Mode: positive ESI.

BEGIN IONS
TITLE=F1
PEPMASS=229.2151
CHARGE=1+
229.2157 100 C14H29O2+ (precursor)
201.1848 40 C12H25O2+ (loss of C2H4)
75.0413 8
181.1643 5
219.1966 5
146.9379 4
202.1838 4
END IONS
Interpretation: Likely formula C14H28O2 ([M+H]+, ion C14H29O2+). Likely class: Fatty Acyls. Estimated probability 0.98. RT = 458 s.
Candidates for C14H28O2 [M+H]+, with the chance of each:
  Ethyl dodecanoate, CCCCCCCCCCCC(=O)OCC (0.15)
  not listed (0.85)

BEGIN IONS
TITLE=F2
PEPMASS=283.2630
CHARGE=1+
265.2513 100 C18H33O+ (loss of H2O)
283.2611 48 C18H35O2+ (precursor)
247.2406 43 C18H31+ (loss of 2 H2O)
121.1014 26 C9H13+
181.1568 20 C12H21O+
266.2546 20
85.1015 18 C6H13+
248.2459 18
177.1615 17
213.1837 15 C13H25O2+ (loss of C5H10)
199.1690 14 C12H23O2+ (loss of C6H12)
191.1788 14
123.1162 14 C9H15+
111.1144 13
171.1351 13
97.0999 13 C7H13+
143.1047 12
101.0578 11
END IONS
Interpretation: Ion formula C18H35O2+; adduct and structure open. Estimated probability 1.00. RT = 463 s

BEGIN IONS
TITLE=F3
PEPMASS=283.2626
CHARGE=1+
265.2511 100 C18H33O+ (loss of H2O)
247.2396 75 C18H31+ (loss of 2 H2O)
283.2614 50 C18H35O2+ (precursor)
266.2544 21
167.1414 17 C11H19O+
195.1732 16 C13H23O+ (loss of C5H12O)
248.2433 15
163.1468 15
185.1530 13 C11H21O2+ (loss of C7H14)
181.1570 13 C12H21O+
177.1636 12
139.1107 12 C9H15O+
97.0994 12
157.1206 12 C9H17O2+
209.1870 12
199.1666 11
149.1303 11
171.1367 11 C10H19O2+
END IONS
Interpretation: Ion formula C18H35O2+; adduct and structure open. Estimated probability 1.00. RT = 466 s

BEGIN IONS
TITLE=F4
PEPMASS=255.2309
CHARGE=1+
255.2296 100 C16H31O2+ (precursor)
209.1883 49 C14H25O+ (loss of C2H6O)
191.1780 46 C14H23+ (loss of C2H8O2)
135.1154 7 C10H15+
95.0876 7
97.0638 6 C6H9O+
139.1116 5 C9H15O+
109.1004 4 C8H13+
210.1960 4
236.2470 3
111.1150 3
149.1282 3
121.1005 3 C9H13+
125.1313 3 C9H17+
167.1437 3 C11H19O+ (loss of C5H12O)
113.0946 3 C7H13O+
192.1847 3
205.1869 2
END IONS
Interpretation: Ion formula C16H31O2+; adduct and structure open. Likely class: Fatty Acyls. Estimated probability 1.00. RT = 470 s

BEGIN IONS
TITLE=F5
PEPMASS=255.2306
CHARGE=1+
255.2294 100 C16H31O2+ (precursor)
209.1878 36 C14H25O+ (loss of C2H6O)
191.1766 33
223.2044 13 C15H27O+ (loss of CH4O)
210.1899 9
109.0993 8
97.1003 7 C7H13+
135.1152 6 C10H15+
121.1007 5 C9H13+
205.1950 5 C15H25+ (loss of CH6O2)
111.1166 4 C8H15+
167.1397 4
149.1337 4
143.1061 3 C8H15O2+
206.1986 3
139.1116 3 C9H15O+
111.0840 2
96.0832 2
END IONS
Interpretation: Ion formula C16H31O2+; adduct and structure open. Likely class: Fatty Acyls. Estimated probability 1.00. RT = 472 s

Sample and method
Organism: Homo sapiens
Instrument: maXis
Preparation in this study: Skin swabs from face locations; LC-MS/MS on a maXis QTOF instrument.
Sample: treatment: Colgate facial cleanser; time: day 1, 24 hours after first use; material: facial skin swab
Title: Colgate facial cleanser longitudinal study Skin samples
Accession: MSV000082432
